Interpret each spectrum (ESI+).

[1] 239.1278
221.117 <1.000> <C13H17O3+ (loss of H2O)>; 137.060 <0.188> <C8H9O2+ (loss of C5H10O2)>; 203.107 <0.147> <C13H15O2+ (loss of 2 H2O)>; 163.075 <0.081> <C10H11O2+ (loss of C3H8O2)>; 222.120 <0.080>; 179.070 <0.055> <C10H11O3+ (loss of C3H8O)>; 165.055 <0.047> <C9H9O3+ (loss of C4H10O)>; 175.075 <0.042> <C11H11O2+ (loss of C2H8O2)>
ID: Neutral formula C13H18O4 ([M+H]+); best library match 4-O-methylolivetolcarboxylic acid, SMILES CCCCCc1cc(OC)cc(O)c1C(=O)O. RT = 297 s

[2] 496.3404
184.073 <1.000> <C5H15NO4P+>; 104.107 <0.763> <C5H14NO+>; 86.097 <0.255> <C5H12N+>; 125.000 <0.088> <C2H6O4P+>; 60.081 <0.081> <C3H10N+>
ID: Level 3: LPC 16:0 | C24H50NO7P | [M+H]+. RT = 361 s

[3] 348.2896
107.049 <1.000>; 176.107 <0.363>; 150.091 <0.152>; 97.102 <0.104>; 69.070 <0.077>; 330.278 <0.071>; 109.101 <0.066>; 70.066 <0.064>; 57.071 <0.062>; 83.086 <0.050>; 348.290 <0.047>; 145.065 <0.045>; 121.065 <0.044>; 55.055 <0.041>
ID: No confident match or formula. RT = 264 s

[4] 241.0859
137.023 <1.000> <C7H5O3+ (loss of C8H8)>; 131.049 <0.708> <C9H7O+ (loss of C6H6O2)>; 241.086 <0.559> <C15H13O3+ precursor>; 84.960 <0.358>; 195.080 <0.198> <C14H11O+ (loss of CH2O2)>; 162.973 <0.179>; 180.984 <0.175>; 208.883 <0.155>; 226.061 <0.132>; 163.039 <0.107> <C9H7O3+ (loss of C6H6)>; 223.075 <0.100> <C15H11O2+ (loss of H2O)>; 103.054 <0.099> <C8H7+ (loss of C7H6O3)>; 171.080 <0.076> <C12H11O+ (loss of C3H2O2)>; 236.879 <0.069>; 107.050 <0.053> <C7H7O+ (loss of C8H6O2)>; 109.101 <0.048>
ID: [M+H]+ of 2',4'-Dihydroxychalcone (C15H12O3); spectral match. O=C(C=Cc1ccccc1)c1ccc(O)cc1O Alternative with the same formula: 7-Hydroxyflavanone (O=C1CC(c2ccccc2)Oc2cc(O)ccc21). RT = 279 s

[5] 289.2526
95.086 <1.000> <C7H11+ (loss of C13H22O)>; 81.070 <0.873> <C6H9+>; 273.979 <0.708>; 109.102 <0.675> <C8H13+ (loss of C12H20O)>; 189.164 <0.670> <C14H21+ (loss of C6H12O)>; 149.133 <0.573> <C11H17+ (loss of C9H16O)>; 175.148 <0.572> <C13H19+ (loss of C7H14O)>; 271.242 <0.570> <C20H31+ (loss of H2O)>; 135.117 <0.531> <C10H15+ (loss of C10H18O)>; 121.101 <0.469>; 161.133 <0.469> <C12H17+ (loss of C8H16O)>; 107.086 <0.423> <C8H11+ (loss of C12H22O)>; 123.117 <0.334> <C9H15+ (loss of C11H18O)>; 93.070 <0.317> <C7H9+ (loss of C13H24O)>; 133.101 <0.297> <C10H13+ (loss of C10H20O)>; 119.086 <0.249> <C9H11+ (loss of C11H22O)>; 147.118 <0.229> <C11H15+ (loss of C9H18O)>; 215.179 <0.219> <C16H23+ (loss of C4H10O)>
ID: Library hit: CC(=CCCC(C)C1CCC(C)C12CC=C(C)C(O)C2)CO; C20H34O2; [M+H-H2O]+. Could also be FA 20:3. RT = 295 s

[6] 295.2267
234.988 <1.000>; 81.070 <0.664> <C6H9+>; 95.086 <0.611> <C7H11+>; 93.070 <0.525> <C7H9+>; 133.101 <0.411> <C10H13+ (loss of C8H18O3)>; 165.128 <0.405> <C11H17O+ (loss of C7H14O2)>; 67.055 <0.401> <C5H7+>; 111.081 <0.386> <C7H11O+ (loss of C11H20O2)>; 71.086 <0.375> <C5H11+>; 147.117 <0.366> <C11H15+ (loss of C7H16O3)>; 55.018 <0.359> <C3H3O+>; 121.101 <0.357>; 69.070 <0.354> <C5H9+>; 151.112 <0.354> <C10H15O+ (loss of C8H16O2)>; 83.086 <0.318> <C6H11+>; 107.086 <0.310> <C8H11+ (loss of C10H20O3)>; 79.055 <0.300> <C6H7+>; 105.070 <0.298> <C8H9+ (loss of C10H22O3)>
ID: Ion C18H31O3+; neutral C18H30O3, RDBE 4; structure open. RT = 214 s

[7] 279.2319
81.070 <1.000> <C6H9+ (loss of C12H22O2)>; 95.086 <0.999> <C7H11+ (loss of C11H20O2)>; 67.055 <0.797> <C5H7+>; 149.023 <0.748>; 85.102 <0.420> <C6H13+ (loss of C12H18O2)>; 71.086 <0.359> <C5H11+>; 109.101 <0.346> <C8H13+ (loss of C10H18O2)>; 113.096 <0.287> <C7H13O+ (loss of C11H18O)>; 93.070 <0.242> <C7H9+ (loss of C11H22O2)>; 57.071 <0.240> <C4H9+>; 69.071 <0.231> <C5H9+>; 133.101 <0.221> <C10H13+ (loss of C8H18O2)>; 147.117 <0.208> <C11H15+ (loss of C7H16O2)>; 107.086 <0.194> <C8H11+ (loss of C10H20O2)>; 99.081 <0.189> <C6H11O+ (loss of C12H20O)>; 123.117 <0.186> <C9H15+ (loss of C9H16O2)>; 91.055 <0.184> <C7H7+ (loss of C11H24O2)>; 61.011 <0.146>
ID: C18H32O3, seen as [M+H-H2O]+: FA 18:2;O. RT = 292 s

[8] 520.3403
184.074 <1.000> <C5H15NO4P+>; 104.107 <0.730> <C5H14NO+>; 86.097 <0.265> <C5H12N+>; 125.000 <0.088> <C2H6O4P+>; 60.082 <0.081> <C3H10N+>
ID: [M+H]+ of LPC 18:2, C26H50NO7P (rule-based lipid annotation). RT = 342 s

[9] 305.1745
151.039 <1.000> <C8H7O3+ (loss of C10H18O)>; 305.175 <0.640> <C18H25O4+ precursor>; 121.101 <0.199>; 201.091 <0.145> <C13H13O2+ (loss of C5H12O2)>; 63.978 <0.099>; 269.152 <0.070>; 177.055 <0.050>; 152.042 <0.043>; 251.143 <0.043>; 167.070 <0.041> <C9H11O3+ (loss of C9H14O)>
ID: [M+H]+ of C18H24O4. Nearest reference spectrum 2,6-dihydroxy-7-methoxy-1,1,4a-trimethyl-3,4,10,10a-tetrahydro-2H-phenanthren-9-one, C1(C)(C)C(O)CCC2(C)c3cc(O)c(OC)cc3C(=O)CC21; the fit is partial, so an isomer is as likely. RT = 195 s

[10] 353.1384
131.049 <1.000> <C9H7O+>; 161.060 <0.745> <C10H9O2+ (loss of C11H12O3)>; 151.075 <0.637> <C9H11O2+ (piece *Cc1ccc(OC)c(OC)c1)>; 335.128 <0.263> <C21H19O4+ (loss of H2O)>; 135.044 <0.243> <C8H7O2+ methylenedioxybenzyl or methoxybenzoyl>; 304.109 <0.203> <C20H16O3+•>; 305.116 <0.162>; 199.075 <0.143> <C13H11O2+ (loss of C8H10O3)>; 277.122 <0.133> <C19H17O2+ (loss of C2H4O3)>; 303.101 <0.121> <C20H15O3+ (loss of CH6O2)>; 193.086 <0.110> <C11H13O3+ (loss of C10H8O2)>; 192.078 <0.107> <C11H12O3+•>; 353.138 <0.100> <C21H21O5+ precursor>; 162.067 <0.066>; 177.091 <0.052> <C11H13O2+ (loss of C10H8O3)>; 103.055 <0.052> <C8H7+>; 320.104 <0.051>; 179.070 <0.049> <C10H11O3+ (loss of C11H10O2)>
ID: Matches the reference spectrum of 4-(1,3-benzodioxol-5-ylmethyl)-3-[(3,4-dimethoxyphenyl)methyl]oxolan-2-one. Formula C21H22O6, ion [M+H-H2O]+, structure COc1ccc(CC2C(=O)OCC2Cc2ccc3c(c2)OCO3)cc1OC. RT = 266 s

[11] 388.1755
151.075 <1.000> <C9H11O2+ (piece *Cc1ccc(OC)c(OC)c1)>; 135.044 <0.135> <C8H7O2+ methylenedioxybenzyl or methoxybenzoyl>; 161.060 <0.134> <C10H9O2+>; 131.049 <0.108> <C9H7O+>; 64.082 <0.087>; 335.127 <0.052>
ID: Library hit: 4-(1,3-benzodioxol-5-ylmethyl)-3-[(3,4-dimethoxyphenyl)methyl]oxolan-2-one; C21H22O6; [M+NH4]+; COc1ccc(CC2C(=O)OCC2Cc2ccc3c(c2)OCO3)cc1OC. RT = 267 s

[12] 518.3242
184.073 <1.000> <C5H15NO4P+>; 104.107 <0.759> <C5H14NO+>; 86.097 <0.262> <C5H12N+>; 125.000 <0.092> <C2H6O4P+>; 60.081 <0.081> <C3H10N+>
ID: Lipid: LPC 18:3 (C26H48NO7P, [M+H]+). RT = 317 s

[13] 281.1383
217.122 <1.000> <C14H17O2+ (loss of CH2O2 + H2O)>; 189.127 <0.749> <C13H17O+ (loss of C2H4O4)>; 171.117 <0.676> <C13H15+ (loss of C2H6O5)>; 281.138 <0.493> <C15H21O5+ precursor>; 173.132 <0.265>; 161.132 <0.262> <C12H17+ (loss of C3H4O5)>; 235.132 <0.219> <C14H19O3+ (loss of CH2O2)>; 175.112 <0.194> <C12H15O+ (loss of C3H6O4)>; 199.112 <0.193> <C14H15O+ (loss of CH6O4)>; 147.116 <0.184> <C11H15+ (loss of C4H6O5)>; 145.101 <0.171> <C11H13+ (loss of C4H8O5)>; 177.127 <0.141>; 105.070 <0.119> <C8H9+ (loss of C7H12O5)>; 131.085 <0.111> <C10H11+ (loss of C5H10O5)>; 107.086 <0.104> <C8H11+ (loss of C7H10O5)>; 245.117 <0.104> <C15H17O3+ (loss of 2 H2O)>; 93.070 <0.102> <C7H9+ (loss of C8H12O5)>; 193.086 <0.100>
ID: [M+H]+ of C15H20O5; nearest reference CC1C(=O)OC2C1CCC1(C)C(=O)C(=O)C(O)C(C)C21, or a close isomer. RT = 124 s

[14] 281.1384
217.122 <1.000> <C14H17O2+ (loss of CH2O2 + H2O)>; 189.127 <0.693> <C13H17O+ (loss of C2H4O4)>; 171.116 <0.623> <C13H15+ (loss of C2H6O5)>; 281.138 <0.404> <C15H21O5+ precursor>; 161.133 <0.268> <C12H17+ (loss of C3H4O5)>; 173.133 <0.242>; 145.101 <0.216> <C11H13+ (loss of C4H8O5)>; 147.117 <0.208> <C11H15+ (loss of C4H6O5)>; 199.111 <0.189> <C14H15O+ (loss of CH6O4)>; 235.133 <0.188> <C14H19O3+ (loss of CH2O2)>; 177.126 <0.164>; 175.111 <0.145> <C12H15O+ (loss of C3H6O4)>; 131.086 <0.132> <C10H11+ (loss of C5H10O5)>; 107.086 <0.111> <C8H11+ (loss of C7H10O5)>; 245.117 <0.102> <C15H17O3+ (loss of 2 H2O)>; 121.101 <0.100>; 119.086 <0.098> <C9H11+ (loss of C6H10O5)>; 218.126 <0.097>
ID: C15H20O5, [M+H]+: CC1C(=O)OC2C1CCC1(C)C(=O)C(=O)C(O)C(C)C21 or an isomer (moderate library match). RT = 163 s

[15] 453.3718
189.164 <1.000> <C14H21+>; 95.086 <0.875> <C7H11+>; 175.148 <0.614> <C13H19+>; 109.101 <0.596> <C8H13+>; 203.180 <0.527> <C15H23+>; 107.086 <0.448> <C8H11+>; 119.086 <0.444> <C9H11+>; 133.101 <0.421> <C10H13+>; 121.101 <0.395>; 147.117 <0.379> <C11H15+>; 81.071 <0.378> <C6H9+>; 135.117 <0.343> <C10H15+>; 161.132 <0.341> <C12H17+>; 187.148 <0.282> <C14H19+>; 191.179 <0.271> <C14H23+>; 159.117 <0.269> <C12H15+>; 177.163 <0.237> <C13H21+>; 163.148 <0.228> <C12H19+>
ID: [M+H-H2O]+ of Katonic acid methyl ester (C31H50O3); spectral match. COC(=O)C1(C)CCC2(C)CCC3(C)C(=CCC4C5(C)CCC(O)C(C)(C)C5CCC43C)C2C1. RT = 465 s

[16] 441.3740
95.086 <1.000> <C7H11+>; 163.148 <0.958> <C12H19+>; 109.102 <0.734> <C8H13+>; 121.101 <0.560>; 81.070 <0.546> <C6H9+>; 107.086 <0.544> <C8H11+>; 135.117 <0.452> <C10H15+>; 149.132 <0.417> <C11H17+>; 119.086 <0.357> <C9H11+>; 123.117 <0.339> <C9H15+>; 133.101 <0.334> <C10H13+>; 161.133 <0.317> <C12H17+>; 147.117 <0.277> <C11H15+>; 69.070 <0.261> <C5H9+>; 191.180 <0.238> <C14H23+>; 175.148 <0.237> <C13H19+>; 83.086 <0.223> <C6H11+>; 93.070 <0.213> <C7H9+>
ID: Formula C30H48O2, ion [M+H]+. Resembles 22-Hydoxy-2-hopen-1-one (C12CCC3(C)C(CCC4C5(C)CCC(C(C)(C)O)C5CCC43C)C1(C)C(=O)C=CC2(C)C) but not peak for peak; possibly an isomer. RT = 359 s

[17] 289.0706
163.039 <1.000> <C9H7O3+ (loss of C6H6O3)>; 153.018 <0.952> <C7H5O4+ (loss of C8H8O2)>; 289.070 <0.239> <C15H13O6+ precursor>; 164.042 <0.147>; 154.021 <0.107>; 179.034 <0.084> <C9H7O4+ (loss of C6H6O2)>; 145.028 <0.076> <C9H5O2+ (loss of C6H8O4)>; 123.044 <0.051> <C7H7O2+ (loss of C8H6O4)>; 139.039 <0.051> <C7H7O3+ (loss of C8H6O3)>; 135.044 <0.043> <C8H7O2+ (loss of C7H6O4)>
ID: Neutral formula C15H12O6 ([M+H]+); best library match Eriodictyol, SMILES O=C1CC(c2ccc(O)c(O)c2)Oc2cc(O)cc(O)c21. Could also be 3-(3,4-Dihydroxyphenyl)-1-(2,4,6-trihydroxyphenyl)prop-2-en-1-one (O=C(C=Cc1ccc(O)c(O)c1)c1c(O)cc(O)cc1O). RT = 165 s

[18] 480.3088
339.289 <1.000> <C21H39O3+ (loss of C2H8NO4P)>; 62.061 <0.409> <C2H8NO+>; 95.086 <0.273> <C7H11+>; 69.071 <0.238> <C5H9+>; 83.086 <0.225> <C6H11+>; 308.294 <0.195> <C20H38NO+ (loss of C3H9O6P)>; 81.070 <0.184> <C6H9+>; 340.292 <0.168>; 97.102 <0.167> <C7H13+>; 67.055 <0.160> <C5H7+>; 109.102 <0.159> <C8H13+>; 121.102 <0.142>; 155.010 <0.139> <C3H8O5P+>; 57.071 <0.110> <C4H9+>; 135.117 <0.104> <C10H15+>; 107.086 <0.099> <C8H11+>; 149.132 <0.085> <C11H17+>; 55.055 <0.083> <C4H7+>
ID: [M+H]+ of LPE 18:1, C23H46NO7P (rule-based lipid annotation). RT = 371 s

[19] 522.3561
184.073 <1.000> <C5H15NO4P+>; 104.107 <0.741> <C5H14NO+>; 86.097 <0.259> <C5H12N+>; 125.000 <0.085> <C2H6O4P+>; 60.081 <0.081> <C3H10N+>
ID: Lipid: LPC 18:1 (C26H52NO7P, [M+H]+). RT = 371 s

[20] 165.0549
147.044 <1.000> <C9H7O2+ (loss of H2O)>; 119.050 <0.313> <C8H7O+ (loss of CH2O2)>; 165.055 <0.244> <C9H9O3+ precursor>; 137.060 <0.105>
ID: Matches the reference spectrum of p-coumaric acid. Formula C9H8O3, ion [M+H]+, structure O=C(O)C=Cc1ccc(O)cc1. The isomer 3-hydroxycinnamic acid (O=C(O)C=Cc1cccc(O)c1) fits about as well. RT = 78 s

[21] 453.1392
139.039 <1.000> <C7H7O3+>; 123.044 <0.610> <C7H7O2+>; 165.055 <0.203> <C9H9O3+>; 85.029 <0.161> <C4H5O2+>; 147.044 <0.096> <C9H7O2+>; 193.050 <0.073>; 207.065 <0.065> <C11H11O4+>; 97.029 <0.051> <C5H5O2+>; 217.049 <0.046>; 140.043 <0.044>; 235.941 <0.043>; 443.508 <0.040>
ID: Tentative: Catechin 3-O-glucose (C21H24O11, [M+H]+), OCC1OC(OC2Cc3c(O)cc(O)cc3OC2c2ccc(O)c(O)c2)C(O)C(O)C1O, or a close isomer. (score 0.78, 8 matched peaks). RT = 68 s

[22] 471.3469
189.164 <1.000> <C14H21+>; 175.148 <0.822> <C13H19+>; 95.086 <0.658> <C7H11+>; 119.086 <0.635> <C9H11+>; 135.117 <0.585> <C10H15+>; 191.180 <0.582> <C14H23+>; 109.101 <0.463> <C8H13+>; 105.070 <0.397> <C8H9+>; 107.086 <0.396> <C8H11+>; 121.101 <0.393>; 81.070 <0.361> <C6H9+>; 187.148 <0.339> <C14H19+>; 235.169 <0.322> <C15H23O2+>; 133.101 <0.321> <C10H13+>; 425.340 <0.291>; 149.133 <0.288> <C11H17+>; 177.164 <0.287> <C13H21+>; 147.116 <0.277> <C11H15+>
ID: [M+H]+ of C30H46O4. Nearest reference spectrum Enoxolone, CC1(C(=O)O)CCC2(C)CCC3(C)C(=C2C1)CC(=O)C1C2(C)CCC(O)C(C)(C)C2CCC13C; the fit is partial, so an isomer is as likely. RT = 382 s

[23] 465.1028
303.050 <1.000> <C15H11O7+ (loss of C6H10O5)>; 189.091 <0.296>; 161.060 <0.214>; 207.102 <0.114>; 304.053 <0.113>; 85.029 <0.091> <C4H5O2+>; 63.915 <0.086>; 63.911 <0.077>; 167.070 <0.052>
ID: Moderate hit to Hyperoside, O=c1c(OC2OC(CO)C(O)C(O)C2O)c(-c2ccc(O)c(O)c2)oc2cc(O)cc(O)c12; C21H20O12 as [M+H]+. The formula is firmer than the structure. The spectrum does not separate it from Isoquercitroside (O=c1c(OC2OC(C(O)CO)C(O)C2O)c(-c2ccc(O)c(O)c2)oc2cc(O)cc(O)c12). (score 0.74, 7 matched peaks). RT = 119 s

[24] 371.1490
151.075 <1.000> <C9H11O2+ (piece *Cc1ccc(OC)c(OC)c1)>; 131.049 <0.180> <C9H7O+>; 135.044 <0.164> <C8H7O2+ methylenedioxybenzyl or methoxybenzoyl>; 161.060 <0.117> <C10H9O2+>; 152.079 <0.051>
ID: Putatively 4-(1,3-benzodioxol-5-ylmethyl)-3-[(3,4-dimethoxyphenyl)methyl]oxolan-2-one (C21H22O6, [M+H]+): O1COc2ccc(CC3COC(=O)C3Cc3ccc(OC)c(OC)c3)cc21. RT = 266 s

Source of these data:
Species: Euphorbiaceae
MS platform: Q-Exactive Plus
Preparation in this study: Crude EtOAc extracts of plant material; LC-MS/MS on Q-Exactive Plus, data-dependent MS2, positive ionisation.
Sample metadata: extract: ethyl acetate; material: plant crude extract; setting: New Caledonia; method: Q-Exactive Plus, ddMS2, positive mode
Dataset: New Caledonian Euphorbiaceae part2
Accession: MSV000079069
